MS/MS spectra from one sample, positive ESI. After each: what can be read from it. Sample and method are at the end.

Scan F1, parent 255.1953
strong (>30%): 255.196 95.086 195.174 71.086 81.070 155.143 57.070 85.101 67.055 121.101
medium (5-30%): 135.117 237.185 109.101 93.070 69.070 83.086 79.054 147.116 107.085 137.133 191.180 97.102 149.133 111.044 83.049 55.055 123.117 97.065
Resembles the [M+H-H2O]+ spectrum of 8-hydroxy-8-(3-octyloxiran-2-yl)octanoic acid (CCCCCCCCC1OC1C(O)CCCCCCC(=O)O, m/z 297.2424); the precursor differs by -C3H6. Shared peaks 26, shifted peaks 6. Ion formula C15H27O3+. The scaffold is a hypothesis. It comes off at 5.6 min.
Peaks:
  55.055: C4H7+
  57.070: C4H9+
  67.055: C5H7+
  69.070: C5H9+
  71.086: C5H11+
  79.054: C6H7+
  81.070: C6H9+
  83.049: C5H7O+
  83.086: C6H11+
  85.101: C6H13+
  93.070: C7H9+
  95.086: C7H11+
  97.065: C6H9O+
  97.102: C7H13+
  107.085: C8H11+
  109.101: C8H13+
  121.101: C9H13+
  123.117: C9H15+
  135.117: C10H15+
  137.133: C10H17+
  149.133: C11H17+
  155.143: C10H19O+
  191.180: C14H23+ (CH2O2 + H2O lost)
  237.185: C15H25O2+ (H2O lost)
  255.196: precursor

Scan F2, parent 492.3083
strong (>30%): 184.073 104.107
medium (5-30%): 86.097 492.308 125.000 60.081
[M+H]+ of LPC 16:2, C24H46NO7P (rule-based lipid annotation). The chain is known only by its carbons and double bonds. It comes off at 5.5 min.
Peaks:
  60.081: C3H10N+
  86.097: C5H12N+
  104.107: C5H14NO+
  125.000: C2H6O4P+
  184.073: C5H15NO4P+
  492.308: precursor

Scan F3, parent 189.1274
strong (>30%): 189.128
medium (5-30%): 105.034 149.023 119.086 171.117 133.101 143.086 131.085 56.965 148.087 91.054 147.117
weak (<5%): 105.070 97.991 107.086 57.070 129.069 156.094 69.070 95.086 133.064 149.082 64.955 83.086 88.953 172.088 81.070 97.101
The ion is C13H17O+. It comes off at 5.6 min.
Peaks:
  57.070: C4H9+
  69.070: C5H9+
  81.070: C6H9+
  83.086: C6H11+
  91.054: C7H7+ (C6H10O lost)
  95.086: C7H11+ (C6H6O lost)
  97.101: C7H13+ (C6H4O lost)
  105.034: C7H5O+ (C6H12 lost)
  105.070: C8H9+ (C5H8O lost)
  107.086: C8H11+ (C5H6O lost)
  119.086: C9H11+ (C4H6O lost)
  129.069: C10H9+ (C3H8O lost)
  131.085: C10H11+ (C3H6O lost)
  133.064: C9H9O+ (C4H8 lost)
  133.101: C10H13+ (C3H4O lost)
  143.086: C11H11+ (C2H6O lost)
  147.117: C11H15+ (C2H2O lost)
  171.117: C13H15+ (H2O lost)
  189.128: precursor

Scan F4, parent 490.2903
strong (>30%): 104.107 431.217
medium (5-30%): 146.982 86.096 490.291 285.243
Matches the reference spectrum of LPC 14:0: C22H46NO7P, ion [M+Na]+. Compound class: lysophosphatidylcholine. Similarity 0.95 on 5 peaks. It comes off at 5.7 min.
Peaks:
  86.096: C5H12N+
  104.107: C5H14NO+
  146.982: C2H5NaO4P+
  285.243: C17H33O3+
  431.217: C19H37NaO7P+ (C3H9N lost)
  490.291: precursor

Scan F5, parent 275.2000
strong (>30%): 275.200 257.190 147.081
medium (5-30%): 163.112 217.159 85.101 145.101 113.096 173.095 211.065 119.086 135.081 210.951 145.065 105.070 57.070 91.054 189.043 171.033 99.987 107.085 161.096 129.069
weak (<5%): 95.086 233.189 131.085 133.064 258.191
The ion is C18H27O2+. It comes off at 5.5 min.
Peaks:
  57.070: C4H9+
  85.101: C6H13+
  91.054: C7H7+
  95.086: C7H11+
  105.070: C8H9+
  107.085: C8H11+
  113.096: C7H13O+
  119.086: C9H11+
  129.069: C10H9+
  131.085: C10H11+
  133.064: C9H9O+
  135.081: C9H11O+
  145.065: C10H9O+
  145.101: C11H13+
  147.081: C10H11O+
  161.096: C11H13O+
  163.112: C11H15O+
  173.095: C12H13O+
  217.159: C15H21O+ (C3H6O lost)
  233.189: C16H25O+ (C2H2O lost)
  257.190: C18H25O+ (H2O lost)
  275.200: precursor

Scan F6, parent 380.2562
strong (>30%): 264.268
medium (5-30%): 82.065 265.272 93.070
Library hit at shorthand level: SPBP 18:1;O2 | C18H38NO5P | [M+H]+. The places of the oxygens and of any double bond are not determined. Class: sphingoid base phosphate. It comes off at 5.6 min.
Peaks:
  82.065: C5H8N+
  93.070: C7H9+

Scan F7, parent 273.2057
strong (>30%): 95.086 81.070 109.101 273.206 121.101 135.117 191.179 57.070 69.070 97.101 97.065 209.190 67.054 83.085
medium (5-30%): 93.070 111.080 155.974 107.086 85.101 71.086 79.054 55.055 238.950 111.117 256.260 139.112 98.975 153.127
C15H29O4+; most likely C15H28O4 as [M+H]+. No structure assigned. Class: Fatty Acyls. It comes off at 5.6 min.
Peaks:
  55.055: C4H7+
  57.070: C4H9+
  67.054: C5H7+
  69.070: C5H9+
  71.086: C5H11+
  79.054: C6H7+
  81.070: C6H9+
  83.085: C6H11+
  85.101: C6H13+
  93.070: C7H9+
  95.086: C7H11+
  97.065: C6H9O+
  97.101: C7H13+
  107.086: C8H11+
  109.101: C8H13+
  111.080: C7H11O+
  111.117: C8H15+
  121.101: C9H13+
  135.117: C10H15+
  139.112: C9H15O+
  153.127: C10H17O+
  191.179: C14H23+ (CH6O4 lost)
  209.190: C14H25O+ (CH2O2 + H2O lost)
  273.206: precursor
Ranked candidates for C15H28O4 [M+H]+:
  Pentadecanedioic acid, O=C(O)CCCCCCCCCCCCCC(=O)O, p=46%
  not listed, p=54%

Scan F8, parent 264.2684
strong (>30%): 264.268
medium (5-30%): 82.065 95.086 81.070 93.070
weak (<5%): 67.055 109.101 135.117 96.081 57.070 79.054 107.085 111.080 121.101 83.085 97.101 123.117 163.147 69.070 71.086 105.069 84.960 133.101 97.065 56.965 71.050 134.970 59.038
The ion is C18H34N+. It comes off at 5.6 min.
Peaks:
  57.070: C4H9+
  67.055: C5H7+
  69.070: C5H9+
  71.086: C5H11+
  79.054: C6H7+
  81.070: C6H9+
  82.065: C5H8N+
  83.085: C6H11+
  93.070: C7H9+
  95.086: C7H11+
  96.081: C6H10N+
  97.101: C7H13+
  105.069: C8H9+
  107.085: C8H11+
  109.101: C8H13+
  121.101: C9H13+
  123.117: C9H15+
  133.101: C10H13+
  135.117: C10H15+
  163.147: C12H19+
  264.268: precursor

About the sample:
Source: Mus musculus
Acquired on: Q Exactive
Strain: C57BL/6N
Health: healthy
Method: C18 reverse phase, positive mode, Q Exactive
Treatment: control (no sleep deprivation)
Extract: methanol-water (4:1)
Material: serum
Project: ONR Primary - plasma
MassIVE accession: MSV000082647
